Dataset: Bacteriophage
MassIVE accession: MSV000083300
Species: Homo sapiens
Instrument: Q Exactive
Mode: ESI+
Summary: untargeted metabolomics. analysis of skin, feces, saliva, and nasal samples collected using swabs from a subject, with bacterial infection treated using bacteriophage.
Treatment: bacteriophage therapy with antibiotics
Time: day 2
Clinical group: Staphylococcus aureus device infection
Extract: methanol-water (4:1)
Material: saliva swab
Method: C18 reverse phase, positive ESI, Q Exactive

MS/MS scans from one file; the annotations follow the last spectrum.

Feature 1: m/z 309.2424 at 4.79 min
309.2418;1000 [C19H33O3+ precursor]
81.0702;299 [C6H9+]
95.0857;266 [C7H11+]
123.0806;251 [C8H11O+ (loss of C11H22O2)]
291.1947;224
69.0703;217 [C5H9+]
291.2312;171
57.0704;157 [C4H9+]
83.0858;140 [C6H11+]
93.0700;136 [C7H9+]
67.0546;113 [C5H7+]
71.0860;110 [C5H11+]
139.1117;107 [C9H15O+ (loss of C10H18O2)]
107.0855;103 [C8H11+]
55.0185;93
151.0756;92
79.0545;91 [C6H7+]
109.0648;86 [C7H9O+]
193.1585;84 [C13H21O+ (loss of C6H12O2)]
109.1014;83 [C8H13+]
179.1429;82 [C12H19O+ (loss of C7H14O2)]
225.1486;74
97.1012;71 [C7H13+]
99.0805;71 [C6H11O+]
121.1012;69 [C9H13+ (loss of C10H20O3)]
133.1012;68 [C10H13+ (loss of C9H20O3)]
137.0964;68 [C9H13O+ (loss of C10H20O2)]
55.0548;67 [C4H7+]
Feature 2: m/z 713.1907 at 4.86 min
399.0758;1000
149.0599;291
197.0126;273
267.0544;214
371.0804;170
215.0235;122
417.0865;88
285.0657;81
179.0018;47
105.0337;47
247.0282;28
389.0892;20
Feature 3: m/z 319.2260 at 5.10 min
319.2253;1000 [C20H31O3+ precursor]
137.0600;239 [C8H9O2+ (loss of C12H22O)]
301.2158;159 [C20H29O2+ (loss of H2O)]
93.0701;106 [C7H9+]
133.1012;103 [C10H13+ (loss of C10H18O3)]
67.0547;92 [C5H7+]
105.0701;90 [C8H9+]
107.0855;84 [C8H11+]
69.0702;79 [C5H9+]
81.0700;71 [C6H9+]
57.0704;70 [C4H9+]
95.0858;67 [C7H11+]
119.0857;66 [C9H11+]
131.0857;64 [C10H11+ (loss of C10H20O3)]
283.2068;60 [C20H27O+ (loss of 2 H2O)]
123.0804;56 [C8H11O+ (loss of C12H20O2)]
79.0547;53 [C6H7+]
121.1017;53 [C9H13+ (loss of C11H18O3)]
71.0862;50 [C5H11+]
255.1267;50
175.1123;48 [C12H15O+ (loss of C8H16O2)]
147.1168;47 [C11H15+ (loss of C9H16O3)]
135.1167;47 [C10H15+ (loss of C10H16O3)]
117.0700;42 [C9H9+]
95.0498;42 [C6H7O+]
135.0801;42 [C9H11O+ (loss of C11H20O2)]
123.1169;41 [C9H15+ (loss of C11H16O3)]
145.1016;41 [C11H13+ (loss of C9H18O3)]
Feature 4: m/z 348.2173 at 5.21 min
163.0757;1000 [C10H11O2+ (loss of C10H19NO2)]
105.0337;930 [C7H5O+]
348.2180;636 [C20H30NO4+ precursor]
168.1386;555 [C10H18NO+ (loss of C10H12O3)]
307.0947;408
84.0447;345 [C4H6NO+]
69.0703;237 [C5H9+]
140.1435;218 [C9H18N+]
226.1805;208 [C13H24NO2+ (loss of C7H6O2)]
95.0859;106 [C7H11+]
112.1125;104 [C7H14N+]
70.0656;99 [C4H8N+]
198.1861;80 [C12H24NO+ (loss of C8H6O3)]
83.0859;76 [C6H11+]
135.0807;45 [C9H11O+]
107.0856;43 [C8H11+]
55.0548;42 [C4H7+]
81.0702;40 [C6H9+]
153.0909;39
98.0602;39
57.0704;38
150.1279;36
58.0657;35
112.0759;32
320.2223;30
111.0804;30
67.0547;30
235.0343;29
Feature 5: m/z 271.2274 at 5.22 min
95.0857;1000 [C7H11+ (loss of C9H20O3)]
109.1015;576 [C8H13+ (loss of C8H18O3)]
83.0858;440 [C6H11+ (loss of C10H20O3)]
81.0702;427 [C6H9+ (loss of C10H22O3)]
69.0703;408 [C5H9+]
217.1955;294 [C16H25+ (loss of 3 H2O)]
123.1169;282 [C9H15+ (loss of C7H16O3)]
135.1171;277 [C10H15+ (loss of C6H16O3)]
121.1015;271 [C9H13+ (loss of C7H18O3)]
71.0860;269 [C5H11+]
253.1959;258
228.1502;251
97.1014;249 [C7H13+ (loss of C9H18O3)]
111.1171;244 [C8H15+ (loss of C8H16O3)]
107.0856;235 [C8H11+ (loss of C8H20O3)]
67.0548;227 [C5H7+]
235.2058;225 [C16H27O+ (loss of 2 H2O)]
133.1013;225 [C10H13+ (loss of C6H18O3)]
161.1328;194
125.0961;159 [C8H13O+ (loss of C8H18O2)]
147.1168;154 [C11H15+ (loss of C5H16O3)]
71.0496;142 [C4H7O+]
156.0117;140
151.1487;139 [C11H19+ (loss of C5H12O3)]
55.0549;136 [C4H7+]
159.1174;129
93.0699;128 [C7H9+ (loss of C9H22O3)]
99.0808;124 [C6H11O+ (loss of C10H20O2)]

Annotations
1 (309.2424): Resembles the [M+H]+ spectrum of FA 18:3;O (m/z 295.2268); the precursor differs by +CH2. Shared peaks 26, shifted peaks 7. Formula C19H32O3, [M+H]+. Treat the relationship as a lead only.
2 (713.1907): Unknown.
3 (319.2260): Ion formula C20H31O3+; adduct and structure open.
4 (348.2173): Ion formula C20H30NO4+; adduct and structure open.
5 (271.2274): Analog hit: 8-hydroxy-8-(3-octyloxiran-2-yl)octanoic acid | CCCCCCCCC1OC1C(O)CCCCCCC(=O)O | [M+H-H2O]+ | delta -26.0157 | -C2H2. (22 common, 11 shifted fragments) Ion formula C16H31O3+. Treat the relationship as a lead only.
